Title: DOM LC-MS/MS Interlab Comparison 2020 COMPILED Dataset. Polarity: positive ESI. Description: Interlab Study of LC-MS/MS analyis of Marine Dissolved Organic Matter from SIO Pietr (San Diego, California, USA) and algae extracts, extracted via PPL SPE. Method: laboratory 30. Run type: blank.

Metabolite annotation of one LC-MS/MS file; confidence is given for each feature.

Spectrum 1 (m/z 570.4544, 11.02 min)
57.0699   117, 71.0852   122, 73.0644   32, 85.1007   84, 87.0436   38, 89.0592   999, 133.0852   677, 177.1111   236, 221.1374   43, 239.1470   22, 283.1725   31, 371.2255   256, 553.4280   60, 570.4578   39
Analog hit: Polidocanol | CCCCCCCCCCCCOCCOCCOCCOCCOCCOCCOCCOCCOCCO | [M+NH4]+ | delta -30.0106 | -CH2O. (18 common, 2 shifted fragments) Formula C29H60O9, [M+NH4]+. The formula is firmer than the structure.
Fragment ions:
  57.0699 C4H9+
  71.0852 C5H11+
  73.0644 C4H9O+
  85.1007 C6H13+
  87.0436 C4H7O2+
  89.0592 C4H9O2+
  133.0852 C6H13O3+
  177.1111 C8H17O4+
  221.1374 C10H21O5+
  239.1470 C10H23O6+
  553.4280 C29H61O9+
  570.4578 C29H64NO9+ precursor

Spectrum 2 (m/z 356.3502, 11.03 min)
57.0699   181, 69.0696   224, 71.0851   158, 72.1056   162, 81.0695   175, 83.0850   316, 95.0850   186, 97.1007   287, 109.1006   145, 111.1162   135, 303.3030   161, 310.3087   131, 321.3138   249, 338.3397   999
The ion is C22H46NO2+. Likely class: Fatty Acyls.
Fragment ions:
  57.0699 C4H9+
  69.0696 C5H9+
  71.0851 C5H11+
  81.0695 C6H9+
  83.0850 C6H11+
  95.0850 C7H11+
  97.1007 C7H13+
  109.1006 C8H13+
  111.1162 C8H15+
  303.3030 C22H39+
  310.3087 C20H40NO+
  321.3138 C22H41O+
  338.3397 C22H44NO+

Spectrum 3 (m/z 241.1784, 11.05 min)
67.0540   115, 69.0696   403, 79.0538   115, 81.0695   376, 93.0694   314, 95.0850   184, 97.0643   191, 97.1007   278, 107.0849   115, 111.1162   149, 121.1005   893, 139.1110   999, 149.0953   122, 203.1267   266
The ion is C14H25O3+. Likely class: Fatty Acyls.
Fragment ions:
  67.0540 C5H7+
  69.0696 C5H9+
  79.0538 C6H7+
  81.0695 C6H9+
  93.0694 C7H9+
  95.0850 C7H11+
  97.0643 C6H9O+
  97.1007 C7H13+
  107.0849 C8H11+
  111.1162 C8H15+
  121.1005 C9H13+
  139.1110 C9H15O+

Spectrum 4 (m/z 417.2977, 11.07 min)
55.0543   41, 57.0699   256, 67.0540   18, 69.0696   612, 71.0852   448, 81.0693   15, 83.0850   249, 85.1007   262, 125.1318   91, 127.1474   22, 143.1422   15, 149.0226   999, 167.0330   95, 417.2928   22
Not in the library, but it fragments like a known compound (CC(CC(=O)OCC=CCO)C1CCC2C3CCC4CC(O)CCC4(C)C3CCC12C) offset by -16.0313 = -CH4. (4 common, 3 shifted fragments) Formula C26H40O4, [M+H]+. Treat the relationship as a lead only.
Fragment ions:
  55.0543 C4H7+
  57.0699 C4H9+
  69.0696 C5H9+
  71.0852 C5H11+
  83.0850 C6H11+
  85.1007 C6H13+
  125.1318 C9H17+
  127.1474 C9H19+
  149.0226 C8H5O3+
  167.0330 C8H7O4+
  417.2928 C26H41O4+ precursor

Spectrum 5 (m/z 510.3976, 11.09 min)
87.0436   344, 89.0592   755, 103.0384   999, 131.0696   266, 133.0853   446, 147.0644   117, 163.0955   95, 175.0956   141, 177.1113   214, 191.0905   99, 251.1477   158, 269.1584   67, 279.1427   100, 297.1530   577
Likely formula C26H52O8 ([M+NH4]+, ion C26H56NO8+).
Ranked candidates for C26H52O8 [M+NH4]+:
  0.13 CCCCCCCCCCCCCCOCCOCCOCCOCCOCCOCC(=O)O
  0.87 none of these
Fragment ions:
  87.0436 C4H7O2+
  89.0592 C4H9O2+
  103.0384 C4H7O3+
  131.0696 C6H11O3+
  133.0853 C6H13O3+
  147.0644 C6H11O4+
  163.0955 C7H15O4+
  175.0956 C8H15O4+
  177.1113 C8H17O4+
  191.0905 C8H15O5+
  251.1477 C11H23O6+
  269.1584 C11H25O7+
  279.1427 C12H23O7+
  297.1530 C12H25O8+

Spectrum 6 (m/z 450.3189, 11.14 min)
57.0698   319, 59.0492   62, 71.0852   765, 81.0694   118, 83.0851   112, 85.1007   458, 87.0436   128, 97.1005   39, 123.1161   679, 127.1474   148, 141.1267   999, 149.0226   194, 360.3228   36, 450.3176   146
The ion is C26H44NO5+.
Fragment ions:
  57.0698 C4H9+
  59.0492 C3H7O+
  71.0852 C5H11+
  81.0694 C6H9+
  83.0851 C6H11+
  85.1007 C6H13+
  87.0436 C4H7O2+
  123.1161 C9H15+
  127.1474 C9H19+
  141.1267 C9H17O+
  149.0226 C8H5O3+
  450.3176 C26H44NO5+ precursor

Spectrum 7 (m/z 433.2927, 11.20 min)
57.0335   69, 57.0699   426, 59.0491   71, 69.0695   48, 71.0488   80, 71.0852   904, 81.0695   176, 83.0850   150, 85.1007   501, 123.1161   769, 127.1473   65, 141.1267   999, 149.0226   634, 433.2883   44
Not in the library, but it fragments like Bis(3,5,5-trimethylhexyl) phthalate (CC(CCOC(=O)c1ccccc1C(=O)OCCC(C)CC(C)(C)C)CC(C)(C)C) offset by +13.9793 = +O -H2. 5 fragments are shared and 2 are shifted. Likely C26H40O5, observed as [M+H]+. The link is tentative.
Fragment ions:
  57.0335 C3H5O+
  57.0699 C4H9+
  71.0488 C4H7O+
  71.0852 C5H11+
  85.1007 C6H13+
  127.1473 C9H19+
  141.1267 C9H17O+
  149.0226 C8H5O3+
  433.2883 C26H41O5+ precursor

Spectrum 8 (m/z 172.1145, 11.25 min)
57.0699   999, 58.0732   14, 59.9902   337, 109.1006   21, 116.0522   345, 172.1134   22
Likely formula C9H17NS ([M+H]+, ion C9H18NS+).
Ranked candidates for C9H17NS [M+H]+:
  0.15 1-isothiocyanato-2,4,4-trimethylpentane, CC(CN=C=S)CC(C)(C)C
  0.07 CC(C)CCCCCN=C=S (in silico)
  0.05 1-isothiocyanatooctane, CCCCCCCCN=C=S
  0.73 none of these
Fragment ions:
  57.0699 C4H9+
  59.9902 CH2NS+
  116.0522 C5H10NS+
  172.1134 C9H18NS+ precursor

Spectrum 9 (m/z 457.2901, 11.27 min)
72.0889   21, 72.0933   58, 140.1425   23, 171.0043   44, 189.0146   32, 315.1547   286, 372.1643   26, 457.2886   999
Likely formula C26H42O5 ([M+Na]+, ion C26H42NaO5+).
Ranked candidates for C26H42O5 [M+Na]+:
  0.11 CCCCCCCCCOC(=O)c1ccccc1C(=O)OCC(CCCC)CCOC
  0.07 CCCCCCCCCOC(=O)c1ccccc1C(=O)OCCCCCCCCCO (in silico)
  0.82 none of these
Fragment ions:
  189.0146 C8H6NaO4+
  315.1547 C17H24NaO4+
  457.2886 C26H42NaO5+ precursor

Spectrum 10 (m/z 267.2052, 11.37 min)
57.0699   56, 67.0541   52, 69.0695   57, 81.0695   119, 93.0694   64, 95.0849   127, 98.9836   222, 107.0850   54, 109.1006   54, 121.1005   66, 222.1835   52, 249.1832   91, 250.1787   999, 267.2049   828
Best ion formula, uncertain: C15H27N2O2+.
Fragment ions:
  57.0699 C4H9+
  67.0541 C5H7+
  69.0695 C5H9+
  81.0695 C6H9+
  93.0694 C7H9+
  95.0849 C7H11+
  107.0850 C8H11+
  109.1006 C8H13+
  121.1005 C9H13+
  222.1835 C14H24NO+
  250.1787 C15H24NO2+
  267.2049 C15H27N2O2+ precursor

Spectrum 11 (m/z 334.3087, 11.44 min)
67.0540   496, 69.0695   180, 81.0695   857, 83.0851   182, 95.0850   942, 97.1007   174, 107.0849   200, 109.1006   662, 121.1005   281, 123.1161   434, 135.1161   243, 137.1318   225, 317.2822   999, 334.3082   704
The ion is C22H40NO+. Likely class: Fatty Acyls.
Fragment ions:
  67.0540 C5H7+
  69.0695 C5H9+
  81.0695 C6H9+
  83.0851 C6H11+
  95.0850 C7H11+
  97.1007 C7H13+
  107.0849 C8H11+
  109.1006 C8H13+
  121.1005 C9H13+
  123.1161 C9H15+
  135.1161 C10H15+
  137.1318 C10H17+
  317.2822 C22H37O+
  334.3082 C22H40NO+ precursor

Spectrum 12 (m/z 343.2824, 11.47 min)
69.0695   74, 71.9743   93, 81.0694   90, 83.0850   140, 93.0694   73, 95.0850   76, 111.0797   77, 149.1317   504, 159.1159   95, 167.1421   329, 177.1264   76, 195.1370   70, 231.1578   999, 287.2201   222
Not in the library, but it fragments like Dibutyl sebacate (CCCCOC(=O)CCCCCCCCC(=O)OCCCC) offset by +28.0313 = +C2H4. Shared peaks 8, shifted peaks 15. Ion C20H39O4+, neutral C20H38O4. The scaffold is a hypothesis.
Fragment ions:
  69.0695 C5H9+
  81.0694 C6H9+
  83.0850 C6H11+
  93.0694 C7H9+
  95.0850 C7H11+
  111.0797 C7H11O+
  149.1317 C11H17+
  159.1159 C12H15+
  167.1421 C11H19O+
  177.1264 C12H17O+
  231.1578 C12H23O4+
  287.2201 C16H31O4+

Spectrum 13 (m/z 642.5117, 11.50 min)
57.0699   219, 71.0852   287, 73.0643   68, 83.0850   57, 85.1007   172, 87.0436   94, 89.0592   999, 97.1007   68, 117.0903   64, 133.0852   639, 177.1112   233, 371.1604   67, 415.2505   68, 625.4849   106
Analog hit: Polidocanol | CCCCCCCCCCCCOCCOCCOCCOCCOCCOCCOCCOCCOCCO | [M+NH4]+ | delta +42.0470 | +C3H6. 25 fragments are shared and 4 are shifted. Ion C33H72NO10+, neutral C33H68O10. Most simply C3H6 more (longer chain), position undetermined. The link is tentative.
Fragment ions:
  57.0699 C4H9+
  71.0852 C5H11+
  73.0643 C4H9O+
  83.0850 C6H11+
  85.1007 C6H13+
  87.0436 C4H7O2+
  89.0592 C4H9O2+
  97.1007 C7H13+
  117.0903 C6H13O2+
  133.0852 C6H13O3+
  177.1112 C8H17O4+
  415.2505 C18H39O10+
  625.4849 C33H69O10+

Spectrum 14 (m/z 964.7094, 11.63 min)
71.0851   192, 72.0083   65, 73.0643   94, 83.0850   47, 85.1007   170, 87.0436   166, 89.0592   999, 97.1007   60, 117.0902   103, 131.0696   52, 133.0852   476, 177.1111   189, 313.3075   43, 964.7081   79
Likely formula C48H98O17 ([M+NH4]+, ion C48H102NO17+).
Ranked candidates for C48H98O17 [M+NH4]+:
  0.30 CCCCCCCCCCCCCCCCOCCOCCOCCOCCOCCOCCOCCOCCOCCOCCOCCOCCOCCOCCOCCOCCO
  0.70 none of these
Fragment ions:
  71.0851 C5H11+
  73.0643 C4H9O+
  83.0850 C6H11+
  85.1007 C6H13+
  87.0436 C4H7O2+
  89.0592 C4H9O2+
  97.1007 C7H13+
  117.0902 C6H13O2+
  131.0696 C6H11O3+
  133.0852 C6H13O3+
  177.1111 C8H17O4+
  313.3075 C20H41O2+
  964.7081 C48H102NO17+ precursor

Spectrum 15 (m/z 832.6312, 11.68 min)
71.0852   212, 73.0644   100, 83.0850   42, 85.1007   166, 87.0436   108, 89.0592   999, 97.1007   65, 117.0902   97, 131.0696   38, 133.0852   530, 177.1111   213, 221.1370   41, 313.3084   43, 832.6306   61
Likely formula C42H86O14 ([M+NH4]+, ion C42H90NO14+). Likely class: Organooxygen compounds.
Ranked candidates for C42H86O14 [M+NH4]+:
  0.30 CCCCCCCCCCCCCCCCOCCOCCOCCOCCOCCOCCOCCOCCOCCOCCOCCOCCOCCO
  0.70 none of these
Fragment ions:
  71.0852 C5H11+
  73.0644 C4H9O+
  83.0850 C6H11+
  85.1007 C6H13+
  87.0436 C4H7O2+
  89.0592 C4H9O2+
  97.1007 C7H13+
  117.0902 C6H13O2+
  133.0852 C6H13O3+
  177.1111 C8H17O4+
  221.1370 C10H21O5+
  313.3084 C20H41O2+
  832.6306 C42H90NO14+ precursor

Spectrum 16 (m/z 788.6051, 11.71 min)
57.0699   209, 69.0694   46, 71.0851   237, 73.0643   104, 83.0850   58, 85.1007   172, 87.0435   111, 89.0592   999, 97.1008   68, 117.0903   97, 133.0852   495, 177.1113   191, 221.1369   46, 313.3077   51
Likely formula C40H82O13 ([M+NH4]+, ion C40H86NO13+). Likely class: Organooxygen compounds.
Ranked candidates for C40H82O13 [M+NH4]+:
  0.30 CCCCCCCCCCCCCCCCOCCOCCOCCOCCOCCOCCOCCOCCOCCOCCOCCOCCO
  0.70 none of these
Fragment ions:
  57.0699 C4H9+
  69.0694 C5H9+
  71.0851 C5H11+
  73.0643 C4H9O+
  83.0850 C6H11+
  85.1007 C6H13+
  87.0435 C4H7O2+
  89.0592 C4H9O2+
  97.1008 C7H13+
  117.0903 C6H13O2+
  133.0852 C6H13O3+
  177.1113 C8H17O4+
  221.1369 C10H21O5+
  313.3077 C20H41O2+

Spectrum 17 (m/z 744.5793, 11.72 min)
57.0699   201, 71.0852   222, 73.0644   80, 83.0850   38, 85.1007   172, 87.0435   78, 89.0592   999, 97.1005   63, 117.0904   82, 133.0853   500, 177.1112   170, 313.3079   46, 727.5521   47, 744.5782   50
Likely formula C38H78O12 ([M+NH4]+, ion C38H82NO12+). Likely class: Organooxygen compounds.
Ranked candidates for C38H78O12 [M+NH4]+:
  0.44 CCCCCCCCCCCCCCCCOCCOCCOCCOCCOCCOCCOCCOCCOCCOCCOCCO
  0.56 none of these
Fragment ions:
  57.0699 C4H9+
  71.0852 C5H11+
  73.0644 C4H9O+
  85.1007 C6H13+
  87.0435 C4H7O2+
  89.0592 C4H9O2+
  97.1005 C7H13+
  117.0904 C6H13O2+
  133.0853 C6H13O3+
  177.1112 C8H17O4+
  313.3079 C20H41O2+
  727.5521 C38H79O12+
  744.5782 C38H82NO12+ precursor

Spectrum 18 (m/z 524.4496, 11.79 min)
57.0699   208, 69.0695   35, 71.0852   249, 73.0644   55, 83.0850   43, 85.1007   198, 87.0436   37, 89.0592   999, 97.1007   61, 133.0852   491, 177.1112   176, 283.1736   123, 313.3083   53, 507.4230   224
Likely formula C28H58O7 ([M+NH4]+, ion C28H62NO7+). Likely class: Organooxygen compounds.
Ranked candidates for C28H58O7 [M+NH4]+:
  0.30 CCCCCCCCCCCCCCCCOCCOCCOCCOCCOCCOCCO
  0.70 none of these
Fragment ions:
  57.0699 C4H9+
  71.0852 C5H11+
  73.0644 C4H9O+
  83.0850 C6H11+
  85.1007 C6H13+
  97.1007 C7H13+
  283.1736 C12H27O7+
  507.4230 C28H59O7+

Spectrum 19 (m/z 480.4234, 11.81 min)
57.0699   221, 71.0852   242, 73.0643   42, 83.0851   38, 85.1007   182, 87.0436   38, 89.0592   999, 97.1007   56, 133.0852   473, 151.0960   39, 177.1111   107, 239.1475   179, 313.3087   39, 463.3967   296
Likely formula C26H54O6 ([M+NH4]+, ion C26H58NO6+). Likely class: Organooxygen compounds.
Ranked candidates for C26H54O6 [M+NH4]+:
  0.48 2-[2-[2-[2-(2-hexadecoxyethoxy)ethoxy]ethoxy]ethoxy]ethanol, CCCCCCCCCCCCCCCCOCCOCCOCCOCCOCCO
  0.52 none of these
Fragment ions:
  57.0699 C4H9+
  71.0852 C5H11+
  73.0643 C4H9O+
  85.1007 C6H13+
  97.1007 C7H13+
  239.1475 C10H23O6+
  463.3967 C26H55O6+

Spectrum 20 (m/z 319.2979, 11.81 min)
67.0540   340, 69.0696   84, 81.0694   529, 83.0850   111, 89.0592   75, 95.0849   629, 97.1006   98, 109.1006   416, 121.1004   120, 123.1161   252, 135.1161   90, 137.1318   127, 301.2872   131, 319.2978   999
The ion is C22H39O+. Likely class: Fatty Acyls.
Fragment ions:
  67.0540 C5H7+
  69.0696 C5H9+
  81.0694 C6H9+
  83.0850 C6H11+
  95.0849 C7H11+
  97.1006 C7H13+
  109.1006 C8H13+
  121.1004 C9H13+
  123.1161 C9H15+
  135.1161 C10H15+
  137.1318 C10H17+
  301.2872 C22H37+
  319.2978 C22H39O+ precursor

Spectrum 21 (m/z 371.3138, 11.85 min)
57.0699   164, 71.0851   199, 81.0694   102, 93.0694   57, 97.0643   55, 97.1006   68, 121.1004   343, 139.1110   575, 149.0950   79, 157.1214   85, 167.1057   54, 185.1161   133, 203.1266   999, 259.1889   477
The ion is C22H43O4+. Likely class: Fatty Acyls.
Fragment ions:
  57.0699 C4H9+
  71.0851 C5H11+
  81.0694 C6H9+
  93.0694 C7H9+
  97.0643 C6H9O+
  97.1006 C7H13+
  121.1004 C9H13+
  139.1110 C9H15O+
  149.0950 C10H13O+
  157.1214 C9H17O2+
  167.1057 C10H15O2+
  185.1161 C10H17O3+
  203.1266 C10H19O4+
  259.1889 C14H27O4+

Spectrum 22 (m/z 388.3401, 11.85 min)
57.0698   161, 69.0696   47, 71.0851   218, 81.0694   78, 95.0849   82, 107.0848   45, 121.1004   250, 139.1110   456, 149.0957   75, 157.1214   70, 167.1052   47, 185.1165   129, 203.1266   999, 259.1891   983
Likely formula C22H42O4 ([M+NH4]+, ion C22H46NO4+). Likely class: Fatty Acyls.
Ranked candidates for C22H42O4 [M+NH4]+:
  0.07 1-O-butyl 10-O-octyl decanedioate, CCCCCCCCOC(=O)CCCCCCCCC(=O)OCCCC
  0.07 1-O-butyl 10-O-(2-ethylhexyl) decanedioate, CCCCOC(=O)CCCCCCCCC(=O)OCC(CC)CCCC
  0.86 none of these
Fragment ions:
  57.0698 C4H9+
  69.0696 C5H9+
  71.0851 C5H11+
  81.0694 C6H9+
  95.0849 C7H11+
  107.0848 C8H11+
  121.1004 C9H13+
  139.1110 C9H15O+
  149.0957 C10H13O+
  157.1214 C9H17O2+
  167.1052 C10H15O2+
  185.1165 C10H17O3+
  203.1266 C10H19O4+
  259.1891 C14H27O4+

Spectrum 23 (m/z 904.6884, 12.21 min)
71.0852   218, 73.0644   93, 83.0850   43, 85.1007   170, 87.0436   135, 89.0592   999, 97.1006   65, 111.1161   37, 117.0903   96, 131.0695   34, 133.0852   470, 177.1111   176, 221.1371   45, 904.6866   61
Likely formula C46H94O15 ([M+NH4]+, ion C46H98NO15+). Likely class: Organooxygen compounds.
Ranked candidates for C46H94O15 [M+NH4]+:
  0.49 CCCCCCCCCCCCCCCCCCOCCOCCOCCOCCOCCOCCOCCOCCOCCOCCOCCOCCOCCOCCO
  0.51 none of these
Fragment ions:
  71.0852 C5H11+
  73.0644 C4H9O+
  83.0850 C6H11+
  85.1007 C6H13+
  87.0436 C4H7O2+
  89.0592 C4H9O2+
  97.1006 C7H13+
  117.0903 C6H13O2+
  133.0852 C6H13O3+
  177.1111 C8H17O4+
  221.1371 C10H21O5+
  904.6866 C46H98NO15+ precursor

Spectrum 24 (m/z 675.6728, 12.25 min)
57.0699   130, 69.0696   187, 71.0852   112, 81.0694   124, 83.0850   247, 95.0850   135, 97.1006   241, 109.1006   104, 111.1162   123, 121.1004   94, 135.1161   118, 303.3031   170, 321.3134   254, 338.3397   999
The ion is C44H87N2O2+. Likely class: Fatty Acyls.
Fragment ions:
  57.0699 C4H9+
  69.0696 C5H9+
  71.0852 C5H11+
  81.0694 C6H9+
  83.0850 C6H11+
  95.0850 C7H11+
  97.1006 C7H13+
  109.1006 C8H13+
  111.1162 C8H15+
  121.1004 C9H13+
  135.1161 C10H15+
  303.3031 C22H39+
  321.3134 C22H41O+
  338.3397 C22H44NO+

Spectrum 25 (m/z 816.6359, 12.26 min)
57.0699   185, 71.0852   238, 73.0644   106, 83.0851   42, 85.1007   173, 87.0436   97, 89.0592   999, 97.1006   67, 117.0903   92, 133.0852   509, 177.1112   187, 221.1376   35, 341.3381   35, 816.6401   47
Likely formula C42H86O13 ([M+NH4]+, ion C42H90NO13+). Likely class: Organooxygen compounds.
Ranked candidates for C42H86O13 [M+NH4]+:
  0.49 CCCCCCCCCCCCCCCCCCOCCOCCOCCOCCOCCOCCOCCOCCOCCOCCOCCOCCO
  0.51 none of these
Fragment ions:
  57.0699 C4H9+
  71.0852 C5H11+
  73.0644 C4H9O+
  83.0851 C6H11+
  85.1007 C6H13+
  87.0436 C4H7O2+
  89.0592 C4H9O2+
  97.1006 C7H13+
  117.0903 C6H13O2+
  133.0852 C6H13O3+
  177.1112 C8H17O4+
  816.6401 C42H90NO13+ precursor

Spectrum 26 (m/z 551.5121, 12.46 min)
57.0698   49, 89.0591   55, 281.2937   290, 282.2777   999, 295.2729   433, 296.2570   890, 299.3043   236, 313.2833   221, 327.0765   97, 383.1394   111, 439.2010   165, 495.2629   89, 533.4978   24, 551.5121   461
Best ion formula, uncertain: C34H67N2O3+.
Fragment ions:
  57.0698 C4H9+
  281.2937 C18H37N2+
  282.2777 C18H36NO+
  295.2729 C18H35N2O+
  296.2570 C18H34NO2+
  299.3043 C18H39N2O+
  313.2833 C18H37N2O2+
  551.5121 C34H67N2O3+ precursor

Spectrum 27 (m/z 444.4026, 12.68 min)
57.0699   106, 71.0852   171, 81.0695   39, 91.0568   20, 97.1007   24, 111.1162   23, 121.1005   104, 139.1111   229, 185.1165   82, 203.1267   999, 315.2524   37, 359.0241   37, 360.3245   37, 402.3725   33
The ion is C26H54NO4+. Likely class: Fatty Acyls.
Fragment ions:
  57.0699 C4H9+
  71.0852 C5H11+
  121.1005 C9H13+
  139.1111 C9H15O+
  185.1165 C10H17O3+
  203.1267 C10H19O4+

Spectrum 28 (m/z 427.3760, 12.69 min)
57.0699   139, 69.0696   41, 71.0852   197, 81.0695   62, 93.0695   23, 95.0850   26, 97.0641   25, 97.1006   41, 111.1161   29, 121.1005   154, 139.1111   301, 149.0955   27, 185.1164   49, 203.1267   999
Likely formula C26H50O4 ([M+H]+, ion C26H51O4+). Likely class: Fatty Acyls.
Ranked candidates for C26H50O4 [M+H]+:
  0.11 bis (2ethylhexyl) sebacate, CCCCC(CC)COC(=O)CCCCCCCCC(=O)OCC(CC)CCCC
  0.08 Dioctyl sebacate, CCCCCCCCOC(=O)CCCCCCCCC(=O)OCCCCCCCC
  0.81 none of these
Fragment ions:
  57.0699 C4H9+
  69.0696 C5H9+
  71.0852 C5H11+
  81.0695 C6H9+
  97.1006 C7H13+
  121.1005 C9H13+
  139.1111 C9H15O+
  185.1164 C10H17O3+
  203.1267 C10H19O4+

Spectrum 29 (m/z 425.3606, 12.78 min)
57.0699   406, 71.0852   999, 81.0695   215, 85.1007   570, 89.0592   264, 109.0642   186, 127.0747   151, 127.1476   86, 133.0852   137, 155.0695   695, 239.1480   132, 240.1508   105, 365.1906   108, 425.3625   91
Formula C26H48O4, ion [M+H]+. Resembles DINCH (CC(C)CCCCCCOC(=O)C1CCCCC1C(=O)OCCCCCCC(C)C) but not peak for peak; possibly an isomer.
Fragment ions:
  57.0699 C4H9+
  71.0852 C5H11+
  81.0695 C6H9+
  85.1007 C6H13+
  109.0642 C7H9O+
  127.0747 C7H11O2+
  127.1476 C9H19+
  155.0695 C8H11O3+
  425.3625 C26H49O4+ precursor

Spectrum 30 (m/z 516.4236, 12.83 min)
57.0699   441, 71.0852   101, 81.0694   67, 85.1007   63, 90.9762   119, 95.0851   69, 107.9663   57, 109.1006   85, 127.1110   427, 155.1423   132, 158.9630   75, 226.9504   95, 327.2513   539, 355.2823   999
Likely formula C29H54O6 ([M+NH4]+, ion C29H58NO6+). Likely class: Glycerolipids.
Fragment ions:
  57.0699 C4H9+
  71.0852 C5H11+
  81.0694 C6H9+
  85.1007 C6H13+
  95.0851 C7H11+
  109.1006 C8H13+
  127.1110 C8H15O+
  155.1423 C10H19O+
  327.2513 C19H35O4+
  355.2823 C21H39O4+

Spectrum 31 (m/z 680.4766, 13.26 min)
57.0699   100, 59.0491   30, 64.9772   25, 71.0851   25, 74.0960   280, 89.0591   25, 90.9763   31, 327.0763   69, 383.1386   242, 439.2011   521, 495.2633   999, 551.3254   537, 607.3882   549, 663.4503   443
The ion is C42H67NO4P+. Likely class: Organic phosphoric acids and derivatives.
Fragment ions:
  57.0699 C4H9+
  327.0763 C18H16O4P+
  383.1386 C22H24O4P+
  439.2011 C26H32O4P+
  495.2633 C30H40O4P+
  551.3254 C34H48O4P+
  607.3882 C38H56O4P+
  663.4503 C42H64O4P+

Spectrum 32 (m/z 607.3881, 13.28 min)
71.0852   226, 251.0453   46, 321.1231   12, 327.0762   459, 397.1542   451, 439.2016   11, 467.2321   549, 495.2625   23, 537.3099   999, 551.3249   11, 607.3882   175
Likely formula C38H55O4P ([M+H]+, ion C38H56O4P+). Likely class: Organic phosphoric acids and derivatives.
Ranked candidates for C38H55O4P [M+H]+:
  0.11 CCC(C)(C)c1ccc(OP(=O)(Oc2ccccc2)Oc2ccc(C(C)(C)CC)cc2C(C)(C)CC)c(C(C)(C)CC)c1 (in silico)
  0.05 CCC(C)(C)c1ccc(OP(=O)(Oc2ccc(C(C)(C)CC)cc2)Oc2ccc(C(C)(C)CC)cc2C(C)(C)CC)cc1 (in silico)
  0.84 none of these
Fragment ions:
  71.0852 C5H11+
  251.0453 C12H12O4P+
  327.0762 C18H16O4P+
  397.1542 C23H26O4P+
  467.2321 C28H36O4P+
  537.3099 C33H46O4P+
  607.3882 C38H56O4P+ precursor

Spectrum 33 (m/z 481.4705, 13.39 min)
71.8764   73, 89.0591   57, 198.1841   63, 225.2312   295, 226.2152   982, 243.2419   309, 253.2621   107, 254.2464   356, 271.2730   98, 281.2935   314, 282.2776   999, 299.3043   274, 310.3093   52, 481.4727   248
Likely formula C30H60N2O2 ([M+H]+, ion C30H61N2O2+).
Ranked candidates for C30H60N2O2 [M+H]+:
  0.20 CCCCCCCCCCCCCCCC(=O)NCCNC(=O)CCCCCCCCCCC (in silico)
  0.09 N-[2-(tetradecanoylamino)ethyl]tetradecanamide, CCCCCCCCCCCCCC(=O)NCCNC(=O)CCCCCCCCCCCCC
  0.71 none of these
Fragment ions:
  198.1841 C12H24NO+
  225.2312 C14H29N2+
  226.2152 C14H28NO+
  243.2419 C14H31N2O+
  253.2621 C16H33N2+
  254.2464 C16H32NO+
  271.2730 C16H35N2O+
  281.2935 C18H37N2+
  282.2776 C18H36NO+
  299.3043 C18H39N2O+
  310.3093 C20H40NO+
  481.4727 C30H61N2O2+ precursor

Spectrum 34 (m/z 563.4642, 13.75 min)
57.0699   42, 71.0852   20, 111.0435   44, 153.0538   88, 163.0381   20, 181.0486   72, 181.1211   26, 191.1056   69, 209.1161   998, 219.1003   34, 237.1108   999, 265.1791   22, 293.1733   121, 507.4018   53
Likely formula C35H62O5 ([M+H]+, ion C35H63O5+).
Fragment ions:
  57.0699 C4H9+
  111.0435 C6H7O2+
  153.0538 C8H9O3+
  181.0486 C9H9O4+
  191.1056 C12H15O2+
  209.1161 C12H17O3+
  237.1108 C13H17O4+
  293.1733 C17H25O4+
  507.4018 C31H55O5+

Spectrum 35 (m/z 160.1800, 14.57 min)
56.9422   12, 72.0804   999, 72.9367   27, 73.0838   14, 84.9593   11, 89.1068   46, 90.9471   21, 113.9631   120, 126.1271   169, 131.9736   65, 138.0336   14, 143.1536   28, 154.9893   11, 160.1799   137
The ion is C8H22N3+. Likely class: Organonitrogen compounds.
Fragment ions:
  72.0804 C4H10N+
  89.1068 C4H13N2+
  160.1799 C8H22N3+ precursor
